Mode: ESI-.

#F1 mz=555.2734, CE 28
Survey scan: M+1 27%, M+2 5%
Vs [50-100%]: 555.2737 [precursor] 327.2334 [C22H31O2-]
S [20-50%]: 283.2437 [C21H31-] 112.9857
M [5-20%]: 245.0430 [C6H14O8P-] 158.9756 152.9958 [C3H6O5P-] 100.9338 99.9260 87.0091 [C3H3O3-] 68.9949 61.9882 59.0141 [C2H3O2-] 57.0348 [C3H5O-]
Interpretation: Lipid: LPG 22:6 (C28H45O9P, [M-H]-). The chain is known only by its carbons and double bonds. Retention 218 s.

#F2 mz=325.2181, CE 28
Vs [50-100%]: 281.2276 [C21H29- loss of CO2]
S [20-50%]: 325.2200 [precursor]
M [5-20%]: 282.2305 227.1814 [C17H23- loss of C5H6O2] 189.1653 [C14H21- loss of C8H8O2] 168.9885 161.1345 [C12H17- loss of C10H12O2] 135.1181 [C10H15- loss of C12H14O2] 133.1025 [C10H13- loss of C12H16O2] 59.0141 [C2H3O2-]
W [0-5%]: 216.9029 216.8826 173.1340 147.1181 [C11H15- loss of C11H14O2]
Interpretation: The ion is C22H29O2-. Possibly formed in the source. Retention 219 s.

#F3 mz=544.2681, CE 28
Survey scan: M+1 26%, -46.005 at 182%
Vs [50-100%]: 152.9962 [C3H6O5P-]
S [20-50%]: 544.2689 [precursor] 457.2372 [C23H38O7P- loss of C3H5NO2] 78.9587 [O3P-]
M [5-20%]: 61.9880
W [0-5%]: 458.2386 300.9750 291.7968 237.7712 171.0061 113.0611 112.9855 96.9696 68.9952
Interpretation: The ion is C26H43NO9P-. Class: Glycerophospholipids. Retention 222 s.

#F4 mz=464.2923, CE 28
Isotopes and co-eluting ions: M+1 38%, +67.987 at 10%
Vs [50-100%]: 464.2916 [precursor] 154.0626 [C6H8N3O2-] 110.0727 [C5H8N3-]
S [20-50%]: 61.9882
M [5-20%]: 322.0169 303.8842 300.9552 298.7560 217.0306 217.0117 112.9864
Interpretation: The ion is C28H38N3O3-. Class: Carboxylic acids and derivatives. Retention 225 s.

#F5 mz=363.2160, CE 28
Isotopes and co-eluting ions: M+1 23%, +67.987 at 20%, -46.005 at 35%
Vs [50-100%]: 363.2145 [precursor] 295.2287 [C18H31O3- loss of CHNaO2]
S [20-50%]: 317.2105 [C18H30NaO3- loss of CH2O2]
M [5-20%]: 300.9548 296.2326 277.2173 [C18H29O2- loss of CH3NaO3] 213.0151 195.1387 [C12H19O2- loss of C7H13NaO3]
W [0-5%]: 335.2103 295.1907 292.1163 213.0390 97.0655 61.9883
Interpretation: The ion is C19H32NaO5-. Class: Fatty Acyls. This ion alone may not settle the call. Retention 226 s.

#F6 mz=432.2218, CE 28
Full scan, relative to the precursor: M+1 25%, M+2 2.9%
Vs [50-100%]: 432.2219 [precursor] 124.0077 [C2H6NO3S-]
M [5-20%]: 79.9570
W [0-5%]: 282.0816 204.0331 150.9945 106.9812
Interpretation: Best formula C24H35NO4S as [M-H]-; not identified further. Retention 228 s.

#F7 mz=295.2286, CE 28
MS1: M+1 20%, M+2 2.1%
Vs [50-100%]: 295.2287 [precursor]
M [5-20%]: 277.2179 [C18H29O2- loss of H2O] 195.1392 [C12H19O2- loss of C6H12O]
W [0-5%]: 278.2218 277.1828 214.1920 214.1686 195.1184 179.1444 [C12H19O- loss of C6H12O2] 157.0873 113.0975 [C7H13O- loss of C11H18O2] 59.0142 [C2H3O2-]
Interpretation: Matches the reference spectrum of FA 18:2;O: C18H32O3, ion [M-H]-. The places of the oxygens and of any double bond are not determined. Class: fatty acid. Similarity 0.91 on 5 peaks. Co-elutes with F5, which gives this ion as a fragment: possibly formed in the source. Retention 229 s.

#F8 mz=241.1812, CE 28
Vs [50-100%]: 241.1809 [precursor] 59.0141 [C2H3O2- loss of C12H22O]
S [20-50%]: 197.1550 [C12H21O2- loss of C2H4O] 197.1198
M [5-20%]: 223.0267 213.7735 213.7501 181.1606 [C12H21O- loss of C2H4O2] 173.0459 153.0918 [C9H13O2- loss of C5H12O] 139.0771 [C8H11O2- loss of C6H14O] 111.0457 [C6H7O2- loss of C8H18O] 87.0087 [C3H3O3- loss of C11H22] 57.0349 [C3H5O- loss of C11H20O2]
Interpretation: The ion is C14H25O3-. Retention 229 s.

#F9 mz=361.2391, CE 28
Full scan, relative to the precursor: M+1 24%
Vs [50-100%]: 361.2388 [precursor]
M [5-20%]: 343.2289 [C22H31O3- loss of H2O] 300.9547 229.1967 [C17H25- loss of C5H8O4] 214.1437 131.0353 [C5H7O4-] 113.0246 [C5H5O3-] 112.9856 101.0247 [C4H5O3-] 99.0450 [C5H7O2-] 87.0452 [C4H7O2-] 85.0293 [C4H5O2-] 59.0139 [C2H3O2-] 57.0347 [C3H5O-]
Interpretation: C22H33O4-; most likely C22H34O4 as [M-H]-. No structure assigned. Retention 234 s.

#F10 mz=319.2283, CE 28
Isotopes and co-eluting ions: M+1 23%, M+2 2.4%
Vs [50-100%]: 319.2286 [precursor]
S [20-50%]: 301.2180 [C20H29O2- loss of H2O] 257.2280 [C19H29- loss of CH2O3] 219.1392 [C14H19O2- loss of C6H12O]
M [5-20%]: 203.1810 [C15H23- loss of C5H8O3] 175.1496 [C13H19- loss of C7H12O3] 121.1025 [C9H13- loss of C11H18O3] 113.0975 [C7H13O-] 59.0140 [C2H3O2-]
W [0-5%]: 302.2208 300.9601 275.2377 [C19H31O- loss of CO2] 181.0877 [C10H13O3- loss of C10H18] 153.0921 [C9H13O2- loss of C11H18O]
Interpretation: The ion is C20H31O3-. Class: Fatty Acyls. Retention 237 s.

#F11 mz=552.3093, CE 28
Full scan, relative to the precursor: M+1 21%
Vs [50-100%]: 552.3106 [precursor] 327.2337 [C22H31O2-]
S [20-50%]: 283.2436 [C21H31-]
M [5-20%]: 328.2371 242.0802 [C7H17NO6P-] 229.1965 [C17H25-] 168.0434 [C4H11NO4P-] 78.9587 [O3P-] 59.0141 [C2H3O2-]
W [0-5%]: 284.2473 249.1861 224.0696 [C7H15NO5P-] 177.1653 152.9964
Interpretation: C29H47NO7P-; most likely C29H48NO7P as [M-H]-. No structure assigned. Class: Glycerophospholipids. Retention 237 s.
Candidates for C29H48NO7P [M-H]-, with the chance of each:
- CCC=CCC=CCC=CCC=CCC=CCC=CCCC(=O)OCC(O)COP(=O)(O)OCCN(C)C (in silico): 0.13
- none of these: 0.87

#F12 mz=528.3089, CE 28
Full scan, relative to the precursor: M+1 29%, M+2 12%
Vs [50-100%]: 528.3107 [precursor] 303.2339 [C20H31O2-]
M [5-20%]: 304.2375 259.2434 [C19H31-] 242.0803 [C7H17NO6P-]
W [0-5%]: 224.0701 205.1966 168.0435 78.9588 59.0141
Interpretation: C27H47NO7P-; most likely C27H48NO7P as [M-H]-. No structure assigned. Class: Glycerophospholipids. Retention 251 s.

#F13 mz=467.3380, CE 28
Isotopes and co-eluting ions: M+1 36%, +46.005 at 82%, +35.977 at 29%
Vs [50-100%]: 467.3394 [precursor]
S [20-50%]: 355.2855 [C21H39O4- loss of C6H8O2]
M [5-20%]: 449.3251 423.3472 [C26H47O4- loss of CO2] 369.2649 [C21H37O5- loss of C6H10O] 300.9625 297.2453 199.0981 [C10H15O4-] 169.0871 [C9H13O3-] 87.0087 [C3H3O3-] 59.0141 [C2H3O2-] 57.0347 [C3H5O-]
W [0-5%]: 411.8606 405.3412
Interpretation: Tentative composition C27H47O6-. Retention 252 s.

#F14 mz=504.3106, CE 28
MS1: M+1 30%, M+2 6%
Vs [50-100%]: 279.2334 [C18H31O2-]
S [20-50%]: 504.3107 [precursor]
M [5-20%]: 280.2368
W [0-5%]: 242.0802 224.0693 168.0433 78.9587
Interpretation: C25H47NO7P-; most likely C25H48NO7P as [M-H]-. No structure assigned. Class: Glycerophospholipids. Retention 254 s.
Candidates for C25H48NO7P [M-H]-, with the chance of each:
- CCCCCC=CCC=CCCCCCCCC(=O)OCC(O)COP(=O)(O)OCCN(C)C (in silico): 0.13
- CCCCCC=CCC=CCCCCCCCC(=O)OC(CO)COP(=O)(O)OCCN(C)C: 0.13
- none of these: 0.74

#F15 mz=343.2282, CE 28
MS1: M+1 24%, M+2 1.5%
Vs [50-100%]: 343.2279 [precursor] 83.0500 [C5H7O-]
S [20-50%]: 281.2277 [C21H29- loss of CH2O3] 127.0403 [C6H7O3-]
M [5-20%]: 325.2173 [C22H29O2- loss of H2O] 299.2386 [C21H31O- loss of CO2] 215.1804 [C16H23- loss of C6H8O3] 212.9439 161.1346 [C12H17- loss of C10H14O3] 135.1180 [C10H15-] 133.1024 [C10H13-] 121.1024 [C9H13-] 107.0866 [C8H11-]
W [0-5%]: 300.9594
Interpretation: The ion is C22H31O3-. Retention 257 s.

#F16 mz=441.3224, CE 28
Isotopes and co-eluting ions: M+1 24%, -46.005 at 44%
Vs [50-100%]: 441.3230 [precursor]
M [5-20%]: 423.3136 [C25H43O5- loss of H2O] 395.3169 [C24H43O4- loss of CH2O2] 379.3222 [C24H43O3- loss of CH2O3] 355.2855 [C21H39O4- loss of C4H6O2] 351.2915 [C22H39O3- loss of C3H6O3] 112.9862 87.0089 [C3H3O3-]
W [0-5%]: 377.3091 339.2914 [C21H39O3- loss of C4H6O3] 215.8761 89.0246 [C3H5O3-] 59.0141 [C2H3O2-] 57.0348 [C3H5O-]
Interpretation: The ion is C25H45O6-. Retention 258 s.

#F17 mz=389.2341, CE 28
Vs [50-100%]: 343.2279 [C22H31O3- loss of CH2O2] 112.9858
S [20-50%]: 300.9693 160.9844 117.0344 [C8H5O-] 109.0663 [C7H9O-] 99.0459 [C5H7O2-] 97.0662 [C6H9O-] 95.0505 [C6H7O-] 87.0091 [C3H3O3-] 83.9703 57.0347 [C3H5O-]
Interpretation: The ion is C23H33O5-. Retention 262 s.

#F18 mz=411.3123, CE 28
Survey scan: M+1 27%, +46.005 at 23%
Vs [50-100%]: 353.2705 [C21H37O4- loss of C3H6O]
S [20-50%]: 411.3106 [precursor]
M [5-20%]: 393.3008 [C24H41O4- loss of H2O] 354.2737
W [0-5%]: 375.2917 349.3099 300.9612 116.9291 112.9855 99.9261 78.0648 73.0289 59.0140 57.0348
Interpretation: The ion is C24H43O5-. Retention 267 s.

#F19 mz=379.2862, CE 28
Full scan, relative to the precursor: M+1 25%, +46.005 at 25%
Vs [50-100%]: 379.2862 [precursor] 57.0348 [C3H5O-]
S [20-50%]: 335.2969 [C22H39O2- loss of CO2]
M [5-20%]: 293.2859 [C20H37O- loss of C3H2O3] 277.2535 [C19H33O- loss of C4H6O3] 265.2536 [C18H33O- loss of C5H6O3]
W [0-5%]: 336.2984 314.1785 300.9799 86.0297 83.0499 [C5H7O-]
Interpretation: C23H39O4-; most likely C23H40O4 as [M-H]-. No structure assigned. Retention 270 s.

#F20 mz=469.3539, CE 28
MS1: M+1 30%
Vs [50-100%]: 469.3554 [precursor] 297.2443 [C18H33O3- loss of C9H16O3]
S [20-50%]: 353.2698 [C21H37O4- loss of C6H12O2] 113.0613 [C6H9O2-] 57.0348 [C3H5O-]
M [5-20%]: 411.3127 [C24H43O5- loss of C3H6O] 369.3030 [C22H41O4- loss of C5H8O2] 337.2752 [C21H37O3- loss of C6H12O3] 325.2767 [C20H37O3- loss of C7H12O3] 300.9772 298.2484 112.9861 95.0506 [C6H7O-] 59.0141 [C2H3O2-]
Interpretation: C27H49O6-; most likely C27H50O6 as [M-H]-. No structure assigned. Retention 270 s.

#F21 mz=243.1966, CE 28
Vs [50-100%]: 243.1962 [precursor] 59.0141 [C2H3O2- loss of C12H24O]
M [5-20%]: 225.1498 216.9620 199.0975 181.1593 [C12H21O- loss of C2H6O2] 129.0559 [C6H9O3- loss of C8H18] 99.0451 [C5H7O2- loss of C9H20O] 97.0660 [C6H9O- loss of C8H18O2] 87.0086 [C3H3O3- loss of C11H24] 57.0347 [C3H5O- loss of C11H22O2]
W [0-5%]: 170.8111 127.0399 125.0976 [C8H13O- loss of C6H14O2]
Interpretation: The ion is C14H27O3-. Retention 271 s.

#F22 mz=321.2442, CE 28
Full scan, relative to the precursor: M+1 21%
Vs [50-100%]: 321.2446 [precursor] 303.2337 [C20H31O2- loss of H2O]
S [20-50%]: 157.0870 [C8H13O3- loss of C12H20]
M [5-20%]: 181.1231 [C11H17O2- loss of C9H16O] 163.1495 [C12H19- loss of C8H14O3]
W [0-5%]: 304.2368 303.2732 300.9576 275.1494 259.2423 209.1185 [C12H17O3- loss of C8H16] 205.1960 59.0140 [C2H3O2-] 57.0347
Interpretation: The ion is C20H33O3-. Class: Fatty Acyls. Retention 275 s.

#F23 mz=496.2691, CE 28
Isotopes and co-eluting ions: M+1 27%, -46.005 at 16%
Vs [50-100%]: 152.9961 [C3H6O5P-]
S [20-50%]: 496.2684 [precursor] 409.2374 [C19H38O7P- loss of C3H5NO2] 78.9587 [O3P-]
W [0-5%]: 410.2385 351.6713 300.9654 255.2322 213.9063 171.0063 153.9993 112.9859 61.9881 57.0386
Interpretation: The ion is C22H43NO9P-. Class: Glycerophospholipids. Retention 275 s.

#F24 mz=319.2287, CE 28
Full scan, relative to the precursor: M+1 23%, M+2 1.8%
Vs [50-100%]: 319.2286 [precursor] 301.2182 [C20H29O2- loss of H2O] 115.0404 [C5H7O3-]
S [20-50%]: 257.2278 [C19H29- loss of CH2O3] 203.1807 [C15H23- loss of C5H8O3] 59.0141 [C2H3O2-]
M [5-20%]: 71.0132 [C3H3O2-] 57.0349 [C3H5O-]
W [0-5%]: 302.2220 301.2572 258.2305 177.1649 [C13H21- loss of C7H10O3] 163.1498 [C12H19- loss of C8H12O3] 129.0563 [C6H9O3- loss of C14H22]
Interpretation: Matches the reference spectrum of FA 20:4;O: C20H32O3, ion [M-H]-. The places of the oxygens and of any double bond are not determined. Class: fatty acid. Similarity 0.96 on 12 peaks. Retention 277 s.

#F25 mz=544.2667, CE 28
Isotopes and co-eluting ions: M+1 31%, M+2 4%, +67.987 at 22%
Vs [50-100%]: 279.2335 [C18H31O2-]
S [20-50%]: 476.2786 [C23H43NO7P- loss of CHNaO2]
M [5-20%]: 544.2643 [precursor] 280.2354 196.0388 112.9856 [C2H2NaO4-] 61.9883
W [0-5%]: 477.2791 476.3557 300.9649 214.0488 152.9955 78.9586 [O3P-] 68.9948
Interpretation: The ion is C24H44NNaO9P-. Class: Glycerophospholipids. This ion alone may not settle the call. Retention 278 s.

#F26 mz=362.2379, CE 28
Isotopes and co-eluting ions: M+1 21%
Vs [50-100%]: 362.2380 [precursor]
W [0-5%]: 316.2344 300.9726 215.7552 124.0079 [C2H6NO3S-] 106.9810 [C2H3O3S-] 80.9652 [HO3S-] 79.9569
Interpretation: The ion is C18H36NO4S-. Class: Fatty Acyls. Retention 282 s.

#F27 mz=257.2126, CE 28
Vs [50-100%]: 257.2123 [precursor]
S [20-50%]: 211.2070 [C14H27O- loss of CH2O2]
M [5-20%]: 153.0922 137.0606 87.0089 [C3H3O3- loss of C12H26] 59.0142 [C2H3O2- loss of C13H26O] 57.0348 [C3H5O-]
W [0-5%]: 213.1142 211.1861 197.0820 195.1761 [C13H23O- loss of C2H6O2] 155.0721 97.0661 [C6H9O- loss of C9H20O2] 73.0287 [C3H5O2- loss of C12H24O]
Interpretation: The ion is C15H29O3-. Retention 282 s.

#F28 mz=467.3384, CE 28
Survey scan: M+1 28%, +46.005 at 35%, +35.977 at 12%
Vs [50-100%]: 449.3275 [C27H45O5- loss of H2O] 409.2952 [C24H41O5- loss of C3H6O] 407.3181 [C25H43O4- loss of C2H4O2] 405.3367 [C26H45O3- loss of CH2O3] 337.3124 [C22H41O2- loss of C5H6O4] 300.9692 112.9857 59.0141 [C2H3O2-]
S [20-50%]: 363.3264 [C24H43O2- loss of C3H4O4] 329.8687 193.0494 87.0087 [C3H3O3-] 57.0347 [C3H5O-]
M [5-20%]: 241.1142
Interpretation: The ion is C27H47O6-. Retention 284 s.

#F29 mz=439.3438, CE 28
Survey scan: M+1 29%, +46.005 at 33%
Vs [50-100%]: 439.3459 [precursor] 59.0141 [C2H3O2-]
M [5-20%]: 421.3330 [C26H45O4- loss of H2O] 379.3207 377.3439 [C25H45O2- loss of CH2O3] 300.9743 242.2213 112.9860
W [0-5%]: 378.8049 335.3327 [C23H43O- loss of C3H4O4] 267.1955 207.1019 173.8162 57.0348 [C3H5O-]
Interpretation: The ion is C26H47O5-. Retention 290 s.

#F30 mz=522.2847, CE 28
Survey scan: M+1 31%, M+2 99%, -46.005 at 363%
Vs [50-100%]: 152.9962 [C3H6O5P-]
S [20-50%]: 522.2826 [precursor] 435.2526 [C21H40O7P- loss of C3H5NO2] 78.9588 [O3P-]
M [5-20%]: 300.9613 101.0246 [C4H5O3-] 61.9881
W [0-5%]: 281.2505 241.2154 171.0062 [C3H8O6P-] 160.9757 120.9164 112.9857 99.1174
Interpretation: The ion is C24H45NO9P-. Class: Glycerophospholipids. Retention 291 s.

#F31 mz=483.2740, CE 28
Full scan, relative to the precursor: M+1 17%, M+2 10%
Vs [50-100%]: 483.2726 [precursor] 255.2334 [C16H31O2-]
M [5-20%]: 256.2368 152.9962 [C3H6O5P-] 112.9857
W [0-5%]: 379.3265 227.0324 [C6H12O7P-] 215.0027 87.0088 [C3H3O3-] 78.9586 73.0289 68.9948 59.0142 57.0348
Interpretation: LPG 16:0, C22H45O9P, [M-H]-; lysophosphatidylglycerol by its class-specific fragments. Retention 295 s.

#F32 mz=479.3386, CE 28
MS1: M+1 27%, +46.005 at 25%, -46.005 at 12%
Vs [50-100%]: 255.2332 [C16H31O2-]
M [5-20%]: 433.3326 [C27H45O4- loss of CH2O2]
W [0-5%]: 242.0810 152.9963 78.9587
Interpretation: The ion is C28H47O6-. Retention 296 s.

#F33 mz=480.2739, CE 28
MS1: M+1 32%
Vs [50-100%]: 255.2333 [C16H31O2-]
M [5-20%]: 256.2363
W [0-5%]: 242.0802 152.9962 78.9587
Interpretation: C22H43NO8P-; most likely C22H44NO8P as [M-H]-. No structure assigned. Class: Glycerophospholipids. Retention 297 s.
Candidates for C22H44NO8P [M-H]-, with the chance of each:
- CCCCCCCCCCCCCCCC(=O)OCC(O)COP(=O)(O)OCCNC=O (in silico): 0.10
- CCCCCCCCCCCCCCCC(=O)OCC(COP(=O)(O)OCCN)OC=O (in silico): 0.07
- none of these: 0.83

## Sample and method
Organism: Mus musculus
Acquired on: Thermo Q Exactive HF hybrid Orbitrap
Study design: Lipidomics of liver from wild-type and Cyp2c44 knockout mice on standard chow, testing whether loss of the epoxygenase changes hepatic lipid and fatty acid levels. Liver homogenates were analysed in positive and negative ionisation modes.
Material: liver
Medium: standard chow diet
Title: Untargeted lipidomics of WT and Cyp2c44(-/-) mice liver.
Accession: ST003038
